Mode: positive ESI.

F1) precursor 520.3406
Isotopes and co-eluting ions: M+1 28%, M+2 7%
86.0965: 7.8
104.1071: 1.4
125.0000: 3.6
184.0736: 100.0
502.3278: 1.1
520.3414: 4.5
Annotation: C26H51NO7P+; most likely C26H50NO7P as [M+H]+. No structure assigned. Likely class: Glycerophospholipids. It comes off at 1.1 min. Collision energy 30.
Peak formulas, by exact mass: 520.3414 precursor; 184.0736 C5H15NO4P+; 86.0965 C5H12N+

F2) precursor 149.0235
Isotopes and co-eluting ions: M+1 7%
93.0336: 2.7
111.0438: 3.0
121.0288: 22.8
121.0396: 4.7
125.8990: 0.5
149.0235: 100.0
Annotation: The ion is C8H5O3+. It comes off at 1.1 min. Collision energy 30.
Peak formulas, by exact mass: 149.0235 precursor; 121.0288 C7H5O2+ (CO lost); 93.0336 C6H5O+ (C2O2 lost)

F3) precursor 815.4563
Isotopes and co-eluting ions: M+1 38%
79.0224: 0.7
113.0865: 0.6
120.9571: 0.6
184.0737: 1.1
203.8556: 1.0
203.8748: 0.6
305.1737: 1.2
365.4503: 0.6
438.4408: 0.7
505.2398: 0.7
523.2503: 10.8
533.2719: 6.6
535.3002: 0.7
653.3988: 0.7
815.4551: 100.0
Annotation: Unknown. It comes off at 1.1 min. Collision energy 30.

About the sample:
Species: Arabidopsis thaliana
MS platform: Thermo Q Exactive HF hybrid Orbitrap
This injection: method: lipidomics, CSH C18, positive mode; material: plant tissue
Title: Arabidopsis Nit1 knockout metabolomics
Repository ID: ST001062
